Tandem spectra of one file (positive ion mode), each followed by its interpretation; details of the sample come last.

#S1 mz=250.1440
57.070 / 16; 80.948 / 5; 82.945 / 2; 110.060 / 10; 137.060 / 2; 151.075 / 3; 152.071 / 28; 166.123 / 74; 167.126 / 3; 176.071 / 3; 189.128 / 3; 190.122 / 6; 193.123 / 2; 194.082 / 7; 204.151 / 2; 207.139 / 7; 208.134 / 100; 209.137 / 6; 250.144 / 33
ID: Ion formula C14H20NO3+; adduct and structure open. It comes off at 205 s.
Annotated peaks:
- 250.144 = precursor
- 208.134 = C12H18NO2+ loss of C2H2O
- 207.139 = C13H19O2+ loss of HNCO
- 194.082 = C10H12NO3+ loss of C4H8
- 190.122 = C12H16NO+ loss of C2H4O2
- 166.123 = C10H16NO+ loss of C4H4O2
- 152.071 = C8H10NO2+ loss of C6H10O
- 110.060 = C6H8NO+
- 57.070 = C4H9+

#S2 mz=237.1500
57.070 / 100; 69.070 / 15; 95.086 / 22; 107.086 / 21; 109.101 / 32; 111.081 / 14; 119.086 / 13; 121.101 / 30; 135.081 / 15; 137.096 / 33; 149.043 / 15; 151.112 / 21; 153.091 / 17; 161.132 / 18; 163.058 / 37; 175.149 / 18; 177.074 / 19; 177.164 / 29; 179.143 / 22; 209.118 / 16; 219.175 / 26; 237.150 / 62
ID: Ion formula C14H21O3+; adduct and structure open. It comes off at 218 s.
Annotated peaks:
- 237.150 = precursor
- 209.118 = C12H17O3+ loss of C2H4
- 179.143 = C12H19O+ loss of C2H2O2
- 175.149 = C13H19+ loss of CH2O3
- 161.132 = C12H17+ loss of C2H4O3
- 153.091 = C9H13O2+ loss of C5H8O
- 151.112 = C10H15O+ loss of C4H6O2
- 137.096 = C9H13O+
- 135.081 = C9H11O+
- 121.101 = C9H13+
- 119.086 = C9H11+
- 111.081 = C7H11O+
- 109.101 = C8H13+
- 107.086 = C8H11+
- 95.086 = C7H11+
- 69.070 = C5H9+
- 57.070 = C4H9+

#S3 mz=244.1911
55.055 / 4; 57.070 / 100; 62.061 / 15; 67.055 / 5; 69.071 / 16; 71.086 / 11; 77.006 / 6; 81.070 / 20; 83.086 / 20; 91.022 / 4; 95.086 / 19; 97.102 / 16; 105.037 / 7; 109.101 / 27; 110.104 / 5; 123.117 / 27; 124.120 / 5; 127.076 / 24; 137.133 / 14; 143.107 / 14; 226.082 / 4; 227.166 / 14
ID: C13H26NO3+; most likely C13H22O3 as [M+NH4]+. No structure assigned. It comes off at 221 s.
Annotated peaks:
- 227.166 = C13H23O3+ loss of NH3
- 143.107 = C8H15O2+
- 137.133 = C10H17+
- 127.076 = C7H11O2+
- 123.117 = C9H15+
- 109.101 = C8H13+
- 97.102 = C7H13+
- 95.086 = C7H11+
- 83.086 = C6H11+
- 81.070 = C6H9+
- 71.086 = C5H11+
- 69.071 = C5H9+
- 67.055 = C5H7+
- 57.070 = C4H9+
- 55.055 = C4H7+

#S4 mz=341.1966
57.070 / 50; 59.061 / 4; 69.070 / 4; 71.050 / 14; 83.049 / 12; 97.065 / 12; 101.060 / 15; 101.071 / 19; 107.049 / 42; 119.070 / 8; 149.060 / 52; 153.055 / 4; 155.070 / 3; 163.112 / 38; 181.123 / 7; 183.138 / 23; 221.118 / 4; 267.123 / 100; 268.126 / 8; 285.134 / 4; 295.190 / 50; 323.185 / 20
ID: Ion formula C18H29O6+; adduct and structure open. It comes off at 221 s.
Annotated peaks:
- 323.185 = C18H27O5+ loss of H2O
- 295.190 = C17H27O4+ loss of CH2O2
- 267.123 = C14H19O5+ loss of C4H10O
- 183.138 = C11H19O2+
- 181.123 = C11H17O2+
- 163.112 = C11H15O+
- 149.060 = C9H9O2+
- 119.070 = C5H11O3+
- 107.049 = C7H7O+
- 101.060 = C5H9O2+
- 97.065 = C6H9O+
- 83.049 = C5H7O+
- 71.050 = C4H7O+
- 57.070 = C4H9+

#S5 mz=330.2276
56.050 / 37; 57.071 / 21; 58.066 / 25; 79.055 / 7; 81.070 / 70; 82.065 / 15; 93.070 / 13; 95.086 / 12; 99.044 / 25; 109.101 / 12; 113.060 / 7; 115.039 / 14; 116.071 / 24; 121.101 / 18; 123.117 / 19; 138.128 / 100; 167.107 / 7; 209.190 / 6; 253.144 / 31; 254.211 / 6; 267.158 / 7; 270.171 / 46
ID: Ion formula C17H32NO5+; adduct and structure open. It comes off at 206 s.
Annotated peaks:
- 270.171 = C14H24NO4+ loss of C3H8O
- 267.158 = C15H23O4+ loss of C2H9NO
- 254.211 = C15H28NO2+ loss of C2H4O3
- 253.144 = C14H21O4+ loss of C3H11NO
- 209.190 = C14H25O+
- 167.107 = C10H15O2+
- 138.128 = C9H16N+
- 123.117 = C9H15+
- 121.101 = C9H13+
- 116.071 = C5H10NO2+
- 115.039 = C5H7O3+
- 113.060 = C6H9O2+
- 109.101 = C8H13+
- 99.044 = C5H7O2+
- 95.086 = C7H11+
- 93.070 = C7H9+
- 82.065 = C5H8N+
- 81.070 = C6H9+
- 79.055 = C6H7+
- 58.066 = C3H8N+
- 57.071 = C4H9+
- 56.050 = C3H6N+

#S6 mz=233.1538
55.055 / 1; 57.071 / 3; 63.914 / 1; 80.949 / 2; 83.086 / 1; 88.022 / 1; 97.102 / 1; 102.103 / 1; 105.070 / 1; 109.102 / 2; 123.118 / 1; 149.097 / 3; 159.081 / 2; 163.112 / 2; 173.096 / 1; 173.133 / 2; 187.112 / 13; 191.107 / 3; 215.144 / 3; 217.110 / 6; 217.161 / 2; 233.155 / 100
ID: Ion formula C15H21O2+; adduct and structure open. It comes off at 223 s.
Annotated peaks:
- 233.155 = precursor
- 215.144 = C15H19O+ loss of H2O
- 191.107 = C12H15O2+ loss of C3H6
- 187.112 = C13H15O+ loss of C2H6O
- 173.133 = C13H17+ loss of C2H4O2
- 173.096 = C12H13O+ loss of C3H8O
- 163.112 = C11H15O+ loss of C4H6O
- 159.081 = C11H11O+ loss of C4H10O
- 123.118 = C9H15+
- 109.102 = C8H13+
- 105.070 = C8H9+
- 97.102 = C7H13+
- 83.086 = C6H11+
- 57.071 = C4H9+
- 55.055 = C4H7+

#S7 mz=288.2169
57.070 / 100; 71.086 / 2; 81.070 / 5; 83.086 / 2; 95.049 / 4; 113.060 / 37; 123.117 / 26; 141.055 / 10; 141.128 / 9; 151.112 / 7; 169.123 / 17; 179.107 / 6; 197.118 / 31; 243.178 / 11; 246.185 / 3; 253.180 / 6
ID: C15H30NO4+; most likely C15H26O4 as [M+NH4]+. No structure assigned. It comes off at 226 s.
Annotated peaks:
- 253.180 = C15H25O3+ loss of H2O + NH3
- 169.123 = C10H17O2+
- 151.112 = C10H15O+
- 141.128 = C9H17O+
- 141.055 = C7H9O3+
- 123.117 = C9H15+
- 113.060 = C6H9O2+
- 81.070 = C6H9+
- 57.070 = C4H9+

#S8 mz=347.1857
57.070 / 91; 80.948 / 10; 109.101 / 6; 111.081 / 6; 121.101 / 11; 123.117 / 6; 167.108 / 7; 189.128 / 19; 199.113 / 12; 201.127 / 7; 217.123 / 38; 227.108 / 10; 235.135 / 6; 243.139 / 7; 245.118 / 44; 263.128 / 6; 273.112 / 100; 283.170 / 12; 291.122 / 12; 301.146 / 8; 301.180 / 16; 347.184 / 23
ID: Ion formula C20H27O5+; adduct and structure open. It comes off at 222 s.
Annotated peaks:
- 347.184 = precursor
- 301.180 = C19H25O3+ loss of CH2O2
- 291.122 = C16H19O5+ loss of C4H8
- 283.170 = C19H23O2+ loss of CH2O2 + H2O
- 273.112 = C16H17O4+ loss of C4H10O
- 263.128 = C15H19O4+ loss of C5H8O
- 245.118 = C15H17O3+
- 243.139 = C16H19O2+
- 227.108 = C15H15O2+
- 217.123 = C14H17O2+
- 201.127 = C14H17O+
- 199.113 = C14H15O+
- 189.128 = C13H17O+
- 167.108 = C10H15O2+
- 123.117 = C9H15+
- 121.101 = C9H13+
- 111.081 = C7H11O+
- 109.101 = C8H13+
- 57.070 = C4H9+

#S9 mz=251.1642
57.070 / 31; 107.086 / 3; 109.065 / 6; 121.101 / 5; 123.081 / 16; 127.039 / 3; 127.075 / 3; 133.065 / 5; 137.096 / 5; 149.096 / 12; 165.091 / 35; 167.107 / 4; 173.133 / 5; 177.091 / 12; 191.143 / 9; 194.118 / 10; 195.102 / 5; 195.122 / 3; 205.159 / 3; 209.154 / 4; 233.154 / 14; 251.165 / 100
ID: Ion formula C15H23O3+; adduct and structure open. It comes off at 210 s.
Annotated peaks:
- 251.165 = precursor
- 233.154 = C15H21O2+ loss of H2O
- 209.154 = C13H21O2+ loss of C2H2O
- 205.159 = C14H21O+ loss of CH2O2
- 195.102 = C11H15O3+ loss of C4H8
- 191.143 = C13H19O+ loss of C2H4O2
- 177.091 = C11H13O2+ loss of C4H10O
- 173.133 = C13H17+ loss of C2H6O3
- 167.107 = C10H15O2+ loss of C5H8O
- 165.091 = C10H13O2+ loss of C5H10O
- 149.096 = C10H13O+
- 137.096 = C9H13O+
- 133.065 = C9H9O+
- 127.075 = C7H11O2+
- 127.039 = C6H7O3+
- 123.081 = C8H11O+
- 121.101 = C9H13+
- 109.065 = C7H9O+
- 107.086 = C8H11+
- 57.070 = C4H9+

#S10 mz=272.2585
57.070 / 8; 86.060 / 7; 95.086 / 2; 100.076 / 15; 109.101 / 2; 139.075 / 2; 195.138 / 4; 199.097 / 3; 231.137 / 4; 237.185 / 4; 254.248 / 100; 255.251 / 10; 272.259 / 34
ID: C16H34NO2+; most likely C16H33NO2 as [M+H]+. No structure assigned. It comes off at 215 s.
Ranked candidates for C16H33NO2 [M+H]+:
- 11% CCCCCCCCCCCCN1CCOC(O)C1 (in silico)
- 89% other
Annotated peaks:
- 272.259 = precursor
- 254.248 = C16H32NO+ loss of H2O
- 100.076 = C5H10NO+
- 86.060 = C4H8NO+
- 57.070 = C4H9+

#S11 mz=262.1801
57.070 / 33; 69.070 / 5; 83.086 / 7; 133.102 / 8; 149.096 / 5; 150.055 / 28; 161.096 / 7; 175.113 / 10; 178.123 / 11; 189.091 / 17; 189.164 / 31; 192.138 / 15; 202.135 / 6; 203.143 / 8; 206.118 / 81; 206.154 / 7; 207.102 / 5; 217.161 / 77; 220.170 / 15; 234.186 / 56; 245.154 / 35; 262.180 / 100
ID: C16H24NO2+; most likely C16H23NO2 as [M+H]+. No structure assigned. It comes off at 217 s.
Ranked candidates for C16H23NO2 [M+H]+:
- 22% CC(C)(C)C1=CC(=CC(N)=O)C=C(C(C)(C)C)C1=O
- 78% other
Annotated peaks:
- 262.180 = precursor
- 245.154 = C16H21O2+ loss of NH3
- 234.186 = C15H24NO+ loss of CO
- 220.170 = C14H22NO+ loss of C2H2O
- 206.154 = C13H20NO+ loss of C3H4O
- 206.118 = C12H16NO2+ loss of C4H8
- 203.143 = C14H19O+ loss of C2H5NO
- 192.138 = C12H18NO+ loss of C4H6O
- 189.164 = C14H21+ loss of C2H3NO2
- 189.091 = C12H13O2+ loss of C4H11N
- 178.123 = C11H16NO+ loss of C5H8O
- 175.113 = C12H15O+ loss of C4H9NO
- 161.096 = C11H13O+
- 150.055 = C8H8NO2+
- 149.096 = C10H13O+
- 133.102 = C10H13+
- 83.086 = C6H11+
- 69.070 = C5H9+
- 57.070 = C4H9+

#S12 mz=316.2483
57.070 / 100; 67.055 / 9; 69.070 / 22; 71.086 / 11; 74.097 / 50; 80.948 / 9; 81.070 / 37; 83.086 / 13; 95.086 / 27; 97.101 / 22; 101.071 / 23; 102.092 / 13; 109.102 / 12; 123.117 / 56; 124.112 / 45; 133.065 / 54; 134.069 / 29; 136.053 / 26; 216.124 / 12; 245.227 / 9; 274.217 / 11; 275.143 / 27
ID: Ion formula C17H34NO4+; adduct and structure open. It comes off at 227 s.
Annotated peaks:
- 216.124 = C10H18NO4+
- 136.053 = C8H8O2+•
- 133.065 = C9H9O+
- 123.117 = C9H15+
- 109.102 = C8H13+
- 97.101 = C7H13+
- 95.086 = C7H11+
- 83.086 = C6H11+
- 81.070 = C6H9+
- 71.086 = C5H11+
- 69.070 = C5H9+
- 67.055 = C5H7+
- 57.070 = C4H9+

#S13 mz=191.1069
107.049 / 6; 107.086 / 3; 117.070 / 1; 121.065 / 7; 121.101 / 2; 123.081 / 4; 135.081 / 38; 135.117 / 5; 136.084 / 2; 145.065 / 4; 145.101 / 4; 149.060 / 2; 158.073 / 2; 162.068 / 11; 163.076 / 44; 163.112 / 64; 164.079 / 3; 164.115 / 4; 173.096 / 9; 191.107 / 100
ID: Ion formula C12H15O2+; adduct and structure open. It comes off at 223 s.
Annotated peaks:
- 191.107 = precursor
- 173.096 = C12H13O+ loss of H2O
- 163.112 = C11H15O+ loss of CO
- 163.076 = C10H11O2+ loss of C2H4
- 162.068 = C10H10O2+•
- 145.101 = C11H13+ loss of CH2O2
- 145.065 = C10H9O+ loss of C2H6O
- 135.117 = C10H15+ loss of C2O2
- 135.081 = C9H11O+ loss of C3H4O
- 123.081 = C8H11O+ loss of C4H4O
- 121.065 = C8H9O+ loss of C4H6O
- 107.086 = C8H11+ loss of C4H4O2
- 107.049 = C7H7O+ loss of C5H8O

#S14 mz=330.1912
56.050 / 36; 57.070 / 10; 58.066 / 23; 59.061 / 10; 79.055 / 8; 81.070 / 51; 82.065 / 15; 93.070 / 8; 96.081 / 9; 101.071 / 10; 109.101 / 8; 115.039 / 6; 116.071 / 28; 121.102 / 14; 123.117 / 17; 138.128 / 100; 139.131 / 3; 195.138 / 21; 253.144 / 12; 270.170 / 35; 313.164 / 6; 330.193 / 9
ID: Ion formula C16H28NO6+; adduct and structure open. It comes off at 208 s.
Annotated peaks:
- 330.193 = precursor
- 313.164 = C16H25O6+ loss of NH3
- 270.170 = C14H24NO4+ loss of C2H4O2
- 253.144 = C14H21O4+ loss of C2H7NO2
- 195.138 = C12H19O2+
- 138.128 = C9H16N+
- 123.117 = C9H15+
- 121.102 = C9H13+
- 116.071 = C5H10NO2+
- 115.039 = C5H7O3+
- 109.101 = C8H13+
- 96.081 = C6H10N+
- 93.070 = C7H9+
- 82.065 = C5H8N+
- 81.070 = C6H9+
- 79.055 = C6H7+
- 58.066 = C3H8N+
- 57.070 = C4H9+
- 56.050 = C3H6N+

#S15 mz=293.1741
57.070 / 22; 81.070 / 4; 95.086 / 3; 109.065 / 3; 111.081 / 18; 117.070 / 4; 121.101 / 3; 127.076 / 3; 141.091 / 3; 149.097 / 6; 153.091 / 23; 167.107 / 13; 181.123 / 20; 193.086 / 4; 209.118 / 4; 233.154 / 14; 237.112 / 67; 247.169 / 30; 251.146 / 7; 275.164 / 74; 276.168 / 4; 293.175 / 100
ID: Ion formula C17H25O4+; adduct and structure open. It comes off at 209 s.
Annotated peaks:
- 293.175 = precursor
- 275.164 = C17H23O3+ loss of H2O
- 247.169 = C16H23O2+ loss of CH2O2
- 237.112 = C13H17O4+ loss of C4H8
- 233.154 = C15H21O2+ loss of C2H4O2
- 209.118 = C12H17O3+ loss of C5H8O
- 193.086 = C11H13O3+
- 181.123 = C11H17O2+
- 167.107 = C10H15O2+
- 153.091 = C9H13O2+
- 149.097 = C10H13O+
- 141.091 = C8H13O2+
- 127.076 = C7H11O2+
- 121.101 = C9H13+
- 117.070 = C9H9+
- 111.081 = C7H11O+
- 109.065 = C7H9O+
- 95.086 = C7H11+
- 81.070 = C6H9+
- 57.070 = C4H9+

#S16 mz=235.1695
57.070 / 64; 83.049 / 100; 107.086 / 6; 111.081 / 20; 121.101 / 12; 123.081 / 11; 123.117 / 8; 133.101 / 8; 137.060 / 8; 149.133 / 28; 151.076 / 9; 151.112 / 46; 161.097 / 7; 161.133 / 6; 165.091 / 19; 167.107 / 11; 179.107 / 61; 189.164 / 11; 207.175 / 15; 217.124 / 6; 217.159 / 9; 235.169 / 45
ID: Ion formula C15H23O2+; adduct and structure open. It comes off at 207 s.
Annotated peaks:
- 235.169 = precursor
- 217.159 = C15H21O+ loss of H2O
- 207.175 = C14H23O+ loss of CO
- 189.164 = C14H21+ loss of CH2O2
- 179.107 = C11H15O2+ loss of C4H8
- 167.107 = C10H15O2+ loss of C5H8
- 165.091 = C10H13O2+ loss of C5H10
- 161.133 = C12H17+ loss of C3H6O2
- 161.097 = C11H13O+ loss of C4H10O
- 151.112 = C10H15O+ loss of C5H8O
- 151.076 = C9H11O2+ loss of C6H12
- 149.133 = C11H17+ loss of C4H6O2
- 137.060 = C8H9O2+ loss of C7H14
- 133.101 = C10H13+
- 123.117 = C9H15+
- 123.081 = C8H11O+
- 121.101 = C9H13+
- 111.081 = C7H11O+
- 107.086 = C8H11+
- 83.049 = C5H7O+
- 57.070 = C4H9+

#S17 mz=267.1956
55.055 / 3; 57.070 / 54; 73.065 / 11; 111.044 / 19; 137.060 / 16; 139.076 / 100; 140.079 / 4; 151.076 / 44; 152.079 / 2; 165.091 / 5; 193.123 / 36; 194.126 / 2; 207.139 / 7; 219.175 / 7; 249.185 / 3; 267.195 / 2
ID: Ion formula C16H27O3+; adduct and structure open. It comes off at 212 s.
Annotated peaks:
- 267.195 = precursor
- 219.175 = C15H23O+ loss of CH4O2
- 207.139 = C13H19O2+ loss of C3H8O
- 193.123 = C12H17O2+ loss of C4H10O
- 165.091 = C10H13O2+
- 151.076 = C9H11O2+
- 139.076 = C8H11O2+
- 137.060 = C8H9O2+
- 111.044 = C6H7O2+
- 73.065 = C4H9O+
- 57.070 = C4H9+

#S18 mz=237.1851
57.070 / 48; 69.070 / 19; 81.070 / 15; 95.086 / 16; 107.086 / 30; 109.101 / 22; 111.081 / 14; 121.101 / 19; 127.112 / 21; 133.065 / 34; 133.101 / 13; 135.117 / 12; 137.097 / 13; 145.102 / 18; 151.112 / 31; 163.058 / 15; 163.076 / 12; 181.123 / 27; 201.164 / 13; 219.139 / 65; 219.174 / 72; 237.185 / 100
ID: C15H25O2+; most likely C15H24O2 as [M+H]+. No structure assigned. It comes off at 220 s.
Annotated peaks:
- 237.185 = precursor
- 219.174 = C15H23O+ loss of H2O
- 201.164 = C15H21+ loss of 2 H2O
- 181.123 = C11H17O2+ loss of C4H8
- 151.112 = C10H15O+ loss of C5H10O
- 137.097 = C9H13O+
- 135.117 = C10H15+
- 133.101 = C10H13+
- 127.112 = C8H15O+
- 121.101 = C9H13+
- 111.081 = C7H11O+
- 109.101 = C8H13+
- 107.086 = C8H11+
- 95.086 = C7H11+
- 81.070 = C6H9+
- 69.070 = C5H9+
- 57.070 = C4H9+

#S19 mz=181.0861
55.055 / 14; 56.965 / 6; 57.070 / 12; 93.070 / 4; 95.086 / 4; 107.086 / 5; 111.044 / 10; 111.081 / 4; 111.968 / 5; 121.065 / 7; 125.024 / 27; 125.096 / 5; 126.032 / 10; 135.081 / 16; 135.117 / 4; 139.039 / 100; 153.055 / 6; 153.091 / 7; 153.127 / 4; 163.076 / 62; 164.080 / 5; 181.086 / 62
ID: Ion formula C10H13O3+; adduct and structure open. It comes off at 213 s.
Annotated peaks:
- 181.086 = precursor
- 163.076 = C10H11O2+ loss of H2O
- 153.091 = C9H13O2+ loss of CO
- 153.055 = C8H9O3+ loss of C2H4
- 139.039 = C7H7O3+ loss of C3H6
- 135.081 = C9H11O+ loss of CH2O2
- 125.096 = C8H13O+ loss of C2O2
- 125.024 = C6H5O3+ loss of C4H8
- 121.065 = C8H9O+ loss of C2H4O2
- 111.044 = C6H7O2+ loss of C4H6O
- 107.086 = C8H11+ loss of C2H2O3
- 57.070 = C4H9+
- 55.055 = C4H7+

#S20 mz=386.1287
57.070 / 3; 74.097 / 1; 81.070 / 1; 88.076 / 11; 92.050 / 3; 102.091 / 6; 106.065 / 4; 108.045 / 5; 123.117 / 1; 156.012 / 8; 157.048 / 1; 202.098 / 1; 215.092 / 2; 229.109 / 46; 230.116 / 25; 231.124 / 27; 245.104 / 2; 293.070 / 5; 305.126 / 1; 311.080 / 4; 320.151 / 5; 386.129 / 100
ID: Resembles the [M+H]+ spectrum of Sulfapyrazole (Cc1cc(NS(=O)(=O)c2ccc(N)cc2)n(-c2ccccc2)n1, m/z 329.1067); the precursor differs by +C2H3NO. 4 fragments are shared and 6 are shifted. That gives C18H19N5O3S ([M+H]+). Treat the relationship as a lead only. It comes off at 217 s.
Annotated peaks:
- 386.129 = precursor
- 293.070 = C12H13N4O3S+ loss of C6H7N
- 231.124 = C12H15N4O+
- 230.116 = C12H14N4O+•
- 229.109 = C12H13N4O+
- 215.092 = C11H11N4O+
- 202.098 = C11H12N3O+
- 156.012 = C6H6NO2S+
- 108.045 = C6H6NO+
- 106.065 = C7H8N+
- 92.050 = C6H6N+

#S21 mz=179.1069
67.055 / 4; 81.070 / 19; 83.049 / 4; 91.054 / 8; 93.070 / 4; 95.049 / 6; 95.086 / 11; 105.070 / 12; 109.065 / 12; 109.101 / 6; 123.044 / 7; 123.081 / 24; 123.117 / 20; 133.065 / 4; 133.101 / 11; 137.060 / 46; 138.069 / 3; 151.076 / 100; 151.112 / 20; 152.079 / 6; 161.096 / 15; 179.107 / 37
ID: Ion formula C11H15O2+; adduct and structure open. It comes off at 207 s.
Annotated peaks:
- 179.107 = precursor
- 161.096 = C11H13O+ loss of H2O
- 151.112 = C10H15O+ loss of CO
- 151.076 = C9H11O2+ loss of C2H4
- 137.060 = C8H9O2+ loss of C3H6
- 133.101 = C10H13+ loss of CH2O2
- 133.065 = C9H9O+ loss of C2H6O
- 123.117 = C9H15+ loss of C2O2
- 123.081 = C8H11O+ loss of C3H4O
- 123.044 = C7H7O2+ loss of C4H8
- 109.101 = C8H13+ loss of C3H2O2
- 109.065 = C7H9O+ loss of C4H6O
- 105.070 = C8H9+ loss of C3H6O2
- 95.086 = C7H11+ loss of C4H4O2
- 95.049 = C6H7O+ loss of C5H8O
- 93.070 = C7H9+ loss of C4H6O2
- 91.054 = C7H7+ loss of C4H8O2
- 83.049 = C5H7O+ loss of C6H8O
- 81.070 = C6H9+ loss of C5H6O2

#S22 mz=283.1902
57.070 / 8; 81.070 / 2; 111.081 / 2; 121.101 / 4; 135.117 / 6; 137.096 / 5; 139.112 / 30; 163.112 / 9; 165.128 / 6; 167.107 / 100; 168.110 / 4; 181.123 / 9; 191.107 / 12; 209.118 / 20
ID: Ion formula C16H27O4+; adduct and structure open. It comes off at 225 s.
Annotated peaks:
- 209.118 = C12H17O3+ loss of C4H10O
- 181.123 = C11H17O2+
- 167.107 = C10H15O2+
- 165.128 = C11H17O+
- 163.112 = C11H15O+
- 139.112 = C9H15O+
- 137.096 = C9H13O+
- 135.117 = C10H15+
- 121.101 = C9H13+
- 57.070 = C4H9+

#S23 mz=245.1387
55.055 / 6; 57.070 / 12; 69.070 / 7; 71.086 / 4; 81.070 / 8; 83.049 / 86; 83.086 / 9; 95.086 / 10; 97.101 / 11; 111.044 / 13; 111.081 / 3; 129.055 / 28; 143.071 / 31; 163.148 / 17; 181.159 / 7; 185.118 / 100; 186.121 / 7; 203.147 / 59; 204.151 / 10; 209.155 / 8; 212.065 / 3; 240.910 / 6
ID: C12H21O5+; most likely C12H20O5 as [M+H]+. No structure assigned. It comes off at 204 s.
Annotated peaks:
- 185.118 = C10H17O3+ loss of C2H4O2
- 143.071 = C7H11O3+
- 129.055 = C6H9O3+
- 111.044 = C6H7O2+
- 97.101 = C7H13+
- 95.086 = C7H11+
- 83.086 = C6H11+
- 83.049 = C5H7O+
- 81.070 = C6H9+
- 69.070 = C5H9+
- 57.070 = C4H9+
- 55.055 = C4H7+

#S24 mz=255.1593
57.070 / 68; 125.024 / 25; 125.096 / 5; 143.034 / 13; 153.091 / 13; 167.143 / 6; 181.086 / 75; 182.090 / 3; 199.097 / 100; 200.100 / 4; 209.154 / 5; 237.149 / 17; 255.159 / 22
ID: Ion formula C14H23O4+; adduct and structure open. It comes off at 212 s.
Annotated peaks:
- 255.159 = precursor
- 237.149 = C14H21O3+ loss of H2O
- 209.154 = C13H21O2+ loss of CH2O2
- 199.097 = C10H15O4+ loss of C4H8
- 181.086 = C10H13O3+ loss of C4H10O
- 167.143 = C11H19O+ loss of C3H4O3
- 153.091 = C9H13O2+
- 143.034 = C6H7O4+
- 125.096 = C8H13O+
- 125.024 = C6H5O3+
- 57.070 = C4H9+

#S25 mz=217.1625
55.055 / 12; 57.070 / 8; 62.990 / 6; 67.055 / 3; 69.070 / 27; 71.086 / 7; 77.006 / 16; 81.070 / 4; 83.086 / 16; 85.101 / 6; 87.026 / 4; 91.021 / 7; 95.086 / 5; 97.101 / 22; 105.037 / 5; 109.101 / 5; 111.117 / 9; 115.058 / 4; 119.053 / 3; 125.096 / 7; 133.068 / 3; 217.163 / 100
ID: C12H25OS+; most likely C12H24OS as [M+H]+. No structure assigned. It comes off at 218 s.
Ranked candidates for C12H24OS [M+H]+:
- 10% CCCCCCCCCCCC=S=O (in silico)
- 90% other
Annotated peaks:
- 217.163 = precursor
- 133.068 = C6H13OS+ loss of C6H12
- 125.096 = C8H13O+ loss of C4H12S
- 119.053 = C5H11OS+ loss of C7H14
- 115.058 = C6H11S+
- 111.117 = C8H15+
- 109.101 = C8H13+
- 105.037 = C4H9OS+
- 97.101 = C7H13+
- 95.086 = C7H11+
- 91.021 = C3H7OS+
- 87.026 = C4H7S+
- 85.101 = C6H13+
- 83.086 = C6H11+
- 81.070 = C6H9+
- 77.006 = C2H5OS+
- 71.086 = C5H11+
- 69.070 = C5H9+
- 67.055 = C5H7+
- 62.990 = CH3OS+
- 57.070 = C4H9+
- 55.055 = C4H7+

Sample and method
Source given for the study: environmental samples
MS platform: Q Exactive
Preparation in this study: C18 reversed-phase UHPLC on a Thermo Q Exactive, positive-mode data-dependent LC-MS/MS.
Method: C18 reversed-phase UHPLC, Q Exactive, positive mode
Data set: EMP 500 Metabolomics
Repository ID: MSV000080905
